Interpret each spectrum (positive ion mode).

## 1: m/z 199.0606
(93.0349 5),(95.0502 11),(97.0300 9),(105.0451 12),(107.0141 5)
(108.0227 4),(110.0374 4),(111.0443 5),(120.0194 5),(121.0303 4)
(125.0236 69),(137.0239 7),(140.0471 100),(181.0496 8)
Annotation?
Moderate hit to Syringic acid, COc1cc(C(=O)O)cc(OC)c1O; C9H10O5 as [M+H]+. The formula is firmer than the structure. Elutes at 82 s.
Peak formulas, by exact mass: 181.0496 = C9H9O4+ loss of H2O | 140.0471 = C7H8O3+• | 125.0236 = C6H5O3+ loss of C3H6O2 | 111.0443 = C6H7O2+ loss of C3H4O3 | 95.0502 = C6H7O+ loss of C3H4O4

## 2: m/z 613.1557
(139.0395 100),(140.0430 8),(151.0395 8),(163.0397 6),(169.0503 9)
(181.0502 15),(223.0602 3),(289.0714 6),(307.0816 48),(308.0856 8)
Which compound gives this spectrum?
Composition C30H29O14+; not identified further. Confidence 1.00. Elutes at 87 s.
Candidates for C15H14O7 [2M+H]+, with the chance of each: 0.30 Epigallocatechin, Oc1cc(O)c2c(c1)OC(c1cc(O)c(O)c(O)c1)C(O)C2 | 0.70 none of these
Peak formulas, by exact mass: 307.0816 = C15H15O7+ | 289.0714 = C15H13O6+ | 181.0502 = C9H9O4+ | 169.0503 = C8H9O4+ | 163.0397 = C9H7O3+ | 151.0395 = C8H7O3+ | 139.0395 = C7H7O3+

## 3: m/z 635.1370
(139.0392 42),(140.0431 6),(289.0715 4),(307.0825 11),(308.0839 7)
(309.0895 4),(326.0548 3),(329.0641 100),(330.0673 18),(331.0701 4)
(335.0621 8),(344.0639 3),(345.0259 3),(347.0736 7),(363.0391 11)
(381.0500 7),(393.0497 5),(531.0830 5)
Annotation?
Composition C30H28NaO14+; not identified further. Class: Flavonoids. Confidence 1.00. Elutes at 88 s.
Peak formulas, by exact mass: 347.0736 = C15H16NaO8+ | 335.0621 = C12H15O11+ | 329.0641 = C15H14NaO7+ | 309.0895 = C20H14NaO2+ | 307.0825 = C15H15O7+ | 139.0392 = C7H7O3+

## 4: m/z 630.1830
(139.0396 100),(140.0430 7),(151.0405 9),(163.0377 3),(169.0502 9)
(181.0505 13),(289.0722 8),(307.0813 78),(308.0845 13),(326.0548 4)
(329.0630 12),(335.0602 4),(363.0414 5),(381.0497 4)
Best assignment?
Composition C30H32NO14+; not identified further. Class: Flavonoids. Confidence 0.94. Elutes at 91 s.
Peak formulas, by exact mass: 307.0813 = C15H15O7+ | 289.0722 = C15H13O6+ | 181.0505 = C9H9O4+ | 169.0502 = C8H9O4+ | 151.0405 = C8H7O3+ | 139.0396 = C7H7O3+

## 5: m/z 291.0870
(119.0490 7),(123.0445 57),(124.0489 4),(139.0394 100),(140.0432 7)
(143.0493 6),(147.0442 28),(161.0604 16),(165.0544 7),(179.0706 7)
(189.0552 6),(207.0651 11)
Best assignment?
[M+H]+ of epicatechin (C15H14O6); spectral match. Oc1cc(O)c2c(c1)OC(c1ccc(O)c(O)c1)C(O)C2 The isomer 3`,4,4`,5,7-Pentahydroxyflavan (Oc1cc(O)c2c(c1)OC(c1ccc(O)c(O)c1)CC2O) fits about as well. Elutes at 102 s.
Peak formulas, by exact mass: 207.0651 = C11H11O4+ loss of C4H4O2 | 189.0552 = C11H9O3+ loss of C4H6O3 | 179.0706 = C10H11O3+ loss of C5H4O3 | 165.0544 = C9H9O3+ loss of C6H6O3 | 161.0604 = C10H9O2+ loss of C5H6O4 | 147.0442 = C9H7O2+ loss of C6H8O4 | 143.0493 = C10H7O+ loss of C5H8O5 | 139.0394 = C7H7O3+ loss of C8H8O3 | 123.0445 = C7H7O2+ loss of C8H8O4 | 119.0490 = C8H7O+ loss of C7H8O5

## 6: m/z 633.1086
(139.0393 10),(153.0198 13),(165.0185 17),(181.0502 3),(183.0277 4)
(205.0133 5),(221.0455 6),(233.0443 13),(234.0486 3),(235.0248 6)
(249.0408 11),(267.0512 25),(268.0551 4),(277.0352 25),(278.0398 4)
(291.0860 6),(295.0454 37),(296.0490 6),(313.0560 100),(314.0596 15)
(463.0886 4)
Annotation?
Likely formula C28H24O17 ([M+H]+, ion C28H25O17+). Confidence 0.96. Elutes at 109 s.
Candidates for C28H24O17 [M+H]+, with the chance of each: 0.37 O=C(OC1Cc2c(O)cc3c(c2OC1c1cc(O)c(O)c(O)c1)C1(O)C(=O)OC(C(O)CO)C1(O)O3)c1cc(O)c(O)c(O)c1 | 0.03 O=C1OC(C(O)COc2c(O)cc(O)c3c2OC(c2cc(O)c(O)c(O)c2)C(OC(=O)c2cc(O)c(O)c(O)c2)C3)C(O)=C1O | 0.60 none of these
Peak formulas, by exact mass: 313.0560 = C13H13O9+ | 295.0454 = C13H11O8+ | 291.0860 = C15H15O6+ | 277.0352 = C13H9O7+ | 267.0512 = C12H11O7+ | 249.0408 = C12H9O6+ | 235.0248 = C11H7O6+ | 233.0443 = C12H9O5+ | 221.0455 = C11H9O5+ | 165.0185 = C8H5O4+ | 139.0393 = C7H7O3+

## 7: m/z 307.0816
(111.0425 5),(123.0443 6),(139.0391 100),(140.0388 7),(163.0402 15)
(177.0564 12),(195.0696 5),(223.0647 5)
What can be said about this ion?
[M+H]+, C15H14O7, Oc1cc(O)c2c(c1)OC(c1cc(O)c(O)c(O)c1)C(O)C2, Epigallocatechin [level 2]. Elutes at 115 s.
Peak formulas, by exact mass: 163.0402 = C9H7O3+ loss of C6H8O4 | 139.0391 = C7H7O3+ loss of C8H8O4 | 123.0443 = C7H7O2+ loss of C8H8O5

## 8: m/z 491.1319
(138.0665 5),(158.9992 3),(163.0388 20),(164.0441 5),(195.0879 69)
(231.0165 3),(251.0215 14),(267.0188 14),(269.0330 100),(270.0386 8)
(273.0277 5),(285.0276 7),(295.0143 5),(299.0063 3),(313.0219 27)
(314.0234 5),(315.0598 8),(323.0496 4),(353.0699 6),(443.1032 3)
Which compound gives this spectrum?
Not annotated. Elutes at 131 s.

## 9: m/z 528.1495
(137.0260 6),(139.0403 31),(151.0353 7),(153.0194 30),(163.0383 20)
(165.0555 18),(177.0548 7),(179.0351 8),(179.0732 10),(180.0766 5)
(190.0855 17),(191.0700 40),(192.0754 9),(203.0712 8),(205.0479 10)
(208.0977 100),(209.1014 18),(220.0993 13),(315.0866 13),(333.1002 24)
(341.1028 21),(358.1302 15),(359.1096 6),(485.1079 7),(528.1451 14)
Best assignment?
Likely formula C26H25NO11 ([M+H]+, ion C26H26NO11+). Confidence 0.97. Elutes at 174 s.
Candidates for C26H25NO11 [M+H]+, with the chance of each: 0.16 O=C(OC1Cc2c(O)cc(O)c(C3CCCN3)c2OC1c1cc(O)c(O)c(O)c1)c1cc(O)c(O)c(O)c1 (in silico) | 0.04 O=C(OC1Cc2c(cc(O)c(C3CCCN3)c2O)OC1c1cc(O)c(O)c(O)c1)c1cc(O)c(O)c(O)c1 (in silico) | 0.80 none of these
Peak formulas, by exact mass: 485.1079 = C24H21O11+ loss of C2H5N | 358.1302 = C19H20NO6+ loss of C7H6O5 | 341.1028 = C19H17O6+ loss of C7H9NO5 | 333.1002 = C20H15NO4+• | 315.0866 = C17H15O6+ | 208.0977 = C11H14NO3+ | 203.0712 = C12H11O3+ | 191.0700 = C11H11O3+ | 179.0351 = C9H7O4+ | 177.0548 = C10H9O3+ | 165.0555 = C9H9O3+ | 153.0194 = C7H5O4+ | 139.0403 = C7H7O3+

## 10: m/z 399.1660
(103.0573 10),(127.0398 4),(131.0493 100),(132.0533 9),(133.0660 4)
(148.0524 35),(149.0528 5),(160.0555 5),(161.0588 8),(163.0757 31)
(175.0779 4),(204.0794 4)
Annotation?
Likely formula C19H26O9 ([M+H]+, ion C19H27O9+). Confidence 0.93. Elutes at 176 s.
Peak formulas, by exact mass: 163.0757 = C10H11O2+ | 148.0524 = C9H8O2+• | 133.0660 = C9H9O+ | 131.0493 = C9H7O+

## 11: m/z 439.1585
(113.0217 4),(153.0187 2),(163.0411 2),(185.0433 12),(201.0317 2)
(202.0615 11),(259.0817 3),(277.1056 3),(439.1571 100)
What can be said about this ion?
Likely formula C19H28O10 ([M+Na]+, ion C19H28NaO10+). Confidence 0.96. Elutes at 177 s.
Candidates for C19H28O10 [M+Na]+, with the chance of each: 0.34 COc1cc(C=CCO)ccc1OC(CO)COC1OC(CO)C(O)C(O)C1O | 0.66 none of these
Peak formulas, by exact mass: 439.1571 = precursor | 277.1056 = C13H18NaO5+ loss of C6H10O5 | 259.0817 = C11H15O7+ loss of C8H13NaO3 | 202.0615 = C10H11NaO3+• | 185.0433 = C6H10NaO5+ | 153.0187 = C7H5O4+ | 113.0217 = C3H6NaO3+

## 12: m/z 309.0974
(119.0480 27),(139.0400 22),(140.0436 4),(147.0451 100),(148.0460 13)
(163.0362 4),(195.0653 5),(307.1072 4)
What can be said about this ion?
Composition C15H17O7+; not identified further. Confidence 0.99. Elutes at 178 s.
Peak formulas, by exact mass: 195.0653 = C10H11O4+ loss of C5H6O3 | 147.0451 = C9H7O2+ loss of C6H10O5 | 139.0400 = C7H7O3+ loss of C8H10O4

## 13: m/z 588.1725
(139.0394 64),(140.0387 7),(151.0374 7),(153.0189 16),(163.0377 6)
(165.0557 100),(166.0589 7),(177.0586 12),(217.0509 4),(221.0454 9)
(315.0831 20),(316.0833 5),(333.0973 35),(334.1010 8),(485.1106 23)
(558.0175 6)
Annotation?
Composition C28H30NO13+; not identified further. Confidence 0.95. Elutes at 180 s.
Peak formulas, by exact mass: 485.1106 = C24H21O11+ loss of C4H9NO2 | 333.0973 = C17H17O7+ | 316.0833 = C16H14NO6+ | 221.0454 = C11H9O5+ | 217.0509 = C12H9O4+ | 177.0586 = C13H7N+• | 165.0557 = C9H9O3+ | 153.0189 = C7H5O4+ | 139.0394 = C7H7O3+

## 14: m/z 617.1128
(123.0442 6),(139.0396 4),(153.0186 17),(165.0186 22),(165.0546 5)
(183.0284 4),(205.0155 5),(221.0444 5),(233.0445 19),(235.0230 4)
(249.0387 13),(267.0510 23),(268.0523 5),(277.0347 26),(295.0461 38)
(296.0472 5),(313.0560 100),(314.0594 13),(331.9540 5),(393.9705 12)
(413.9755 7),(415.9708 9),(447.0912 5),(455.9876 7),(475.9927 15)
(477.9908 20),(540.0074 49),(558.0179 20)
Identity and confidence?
Likely formula C28H24O16 ([M+H]+, ion C28H25O16+). Confidence 0.97. Elutes at 180 s.
Peak formulas, by exact mass: 313.0560 = C13H13O9+ | 295.0461 = C13H11O8+ | 277.0347 = C13H9O7+ | 267.0510 = C12H11O7+ | 233.0445 = C12H9O5+ | 221.0444 = C11H9O5+ | 165.0546 = C9H9O3+ | 165.0186 = C8H5O4+ | 153.0186 = C7H5O4+ | 123.0442 = C7H7O2+

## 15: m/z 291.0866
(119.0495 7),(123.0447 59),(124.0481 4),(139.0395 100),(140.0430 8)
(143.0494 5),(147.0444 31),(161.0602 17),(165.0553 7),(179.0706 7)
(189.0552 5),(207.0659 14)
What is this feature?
C15H14O6, seen as [M+H]+. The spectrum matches epicatechin, c1(C2Oc3cc(O)cc(O)c3CC2O)ccc(O)c(O)c1 (MSI level 2). The isomer 3`,4,4`,5,7-Pentahydroxyflavan (Oc1cc(O)c2c(c1)OC(c1ccc(O)c(O)c1)CC2O) fits about as well. Elutes at 184 s.
Peak formulas, by exact mass: 207.0659 = C11H11O4+ loss of C4H4O2 | 189.0552 = C11H9O3+ loss of C4H6O3 | 179.0706 = C10H11O3+ loss of C5H4O3 | 165.0553 = C9H9O3+ loss of C6H6O3 | 161.0602 = C10H9O2+ loss of C5H6O4 | 147.0444 = C9H7O2+ loss of C6H8O4 | 143.0494 = C10H7O+ loss of C5H8O5 | 139.0395 = C7H7O3+ loss of C8H8O3 | 123.0447 = C7H7O2+ loss of C8H8O4 | 119.0495 = C8H7O+ loss of C7H8O5

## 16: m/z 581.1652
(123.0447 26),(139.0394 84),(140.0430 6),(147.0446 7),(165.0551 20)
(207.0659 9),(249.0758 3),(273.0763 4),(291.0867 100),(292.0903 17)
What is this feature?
Composition C30H29O12+; not identified further. Confidence 1.00. Elutes at 186 s.
Peak formulas, by exact mass: 291.0867 = C15H15O6+ | 207.0659 = C11H11O4+ | 165.0551 = C9H9O3+ | 147.0446 = C9H7O2+ | 139.0394 = C7H7O3+ | 123.0447 = C7H7O2+

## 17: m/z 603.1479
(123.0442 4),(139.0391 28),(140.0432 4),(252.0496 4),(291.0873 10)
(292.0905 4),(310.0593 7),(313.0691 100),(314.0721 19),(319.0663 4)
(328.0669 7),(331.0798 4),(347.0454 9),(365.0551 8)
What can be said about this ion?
Composition C30H28NaO12+; not identified further. Class: Flavonoids. Confidence 0.98. Elutes at 186 s.
Peak formulas, by exact mass: 331.0798 = C15H16NaO7+ | 313.0691 = C15H14NaO6+ | 291.0873 = C15H15O6+ | 139.0391 = C7H7O3+

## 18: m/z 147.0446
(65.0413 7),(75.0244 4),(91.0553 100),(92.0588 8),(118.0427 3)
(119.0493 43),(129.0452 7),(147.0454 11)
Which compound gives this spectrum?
Composition C9H7O2+; not identified further. Confidence 1.00. Elutes at 188 s.
Peak formulas, by exact mass: 147.0454 = precursor | 119.0493 = C8H7O+ loss of CO | 91.0553 = C7H7+ loss of C2O2

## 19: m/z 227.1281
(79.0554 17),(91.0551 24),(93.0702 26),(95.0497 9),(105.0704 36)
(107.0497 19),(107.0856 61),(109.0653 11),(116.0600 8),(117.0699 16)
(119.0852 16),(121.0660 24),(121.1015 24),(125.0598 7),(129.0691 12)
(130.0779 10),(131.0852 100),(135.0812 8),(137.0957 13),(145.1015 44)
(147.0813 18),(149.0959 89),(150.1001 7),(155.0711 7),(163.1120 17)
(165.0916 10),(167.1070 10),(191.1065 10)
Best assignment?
Level 2: 12-hydroxyjasmonic acid | C12H18O4 | [M+H]+ | C1CC(CC(=O)O)C(CC=CCCO)C1=O. Elutes at 198 s.
Peak formulas, by exact mass: 191.1065 = C12H15O2+ loss of 2 H2O | 167.1070 = C10H15O2+ loss of C2H4O2 | 165.0916 = C10H13O2+ loss of C2H6O2 | 163.1120 = C11H15O+ loss of CH2O2 + H2O | 155.0711 = C8H11O3+ loss of C4H8O | 149.0959 = C10H13O+ loss of C2H6O3 | 147.0813 = C10H11O+ loss of C2H8O3 | 145.1015 = C11H13+ loss of CH6O4 | 137.0957 = C9H13O+ loss of C3H6O3 | 131.0852 = C10H11+ loss of C2H8O4 | 125.0598 = C7H9O2+ loss of C5H10O2 | 121.1015 = C9H13+ loss of C3H6O4 | 121.0660 = C8H9O+ loss of C4H10O3 | 119.0852 = C9H11+ loss of C3H8O4 | 117.0699 = C9H9+ loss of C3H10O4 | 109.0653 = C7H9O+ loss of C5H10O3 | 107.0856 = C8H11+ loss of C4H8O4 | 107.0497 = C7H7O+ loss of C5H12O3 | 105.0704 = C8H9+ loss of C4H10O4 | 95.0497 = C6H7O+ loss of C6H12O3 | 93.0702 = C7H9+ loss of C5H10O4 | 91.0551 = C7H7+ loss of C5H12O4 | 79.0554 = C6H7+ loss of C6H12O4

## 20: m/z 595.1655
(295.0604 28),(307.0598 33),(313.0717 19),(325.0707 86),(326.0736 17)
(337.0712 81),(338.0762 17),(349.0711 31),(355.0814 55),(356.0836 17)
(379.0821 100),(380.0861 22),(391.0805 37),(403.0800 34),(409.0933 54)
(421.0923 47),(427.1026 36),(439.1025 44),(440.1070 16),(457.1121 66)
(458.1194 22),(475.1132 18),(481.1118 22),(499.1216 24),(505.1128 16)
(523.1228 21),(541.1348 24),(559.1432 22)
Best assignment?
C27H30O15, seen as [M+H]+. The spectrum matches Vicenin 2, O=c1cc(-c2ccc(O)cc2)oc2c(C3OC(CO)C(O)C(O)C3O)c(O)c(C3OC(CO)C(O)C(O)C3O)c(O)c12 (MSI level 2). The isomer 5,7-dihydroxy-3-(4-hydroxyphenyl)-6,8-bis[3,4,5-trihydroxy-6-(hydroxymethyl)oxan-2-yl]chromen-4-one (O=c1c(-c2ccc(O)cc2)coc2c(C3OC(CO)C(O)C(O)C3O)c(O)c(C3OC(CO)C(O)C(O)C3O)c(O)c12) fits about as well. Elutes at 201 s.
Peak formulas, by exact mass: 541.1348 = C27H25O12+ loss of 3 H2O | 523.1228 = C27H23O11+ loss of H8O4 | 505.1128 = C27H21O10+ loss of H10O5 | 427.1026 = C22H19O9+ loss of C5H12O6 | 355.0814 = C19H15O7+ | 337.0712 = C19H13O6+ | 325.0707 = C18H13O6+ | 313.0717 = C17H13O6+ | 307.0598 = C18H11O5+ | 295.0604 = C17H11O5+

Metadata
Source given for the study: food metagenome
Mass spectrometer: maXis
This injection: food type: Tea_oolong; setting: food; extract: ethanol; method: C18 RP-UHPLC, positive mode, Bruker maXis Impact; material: Orchid Oolong
Dataset: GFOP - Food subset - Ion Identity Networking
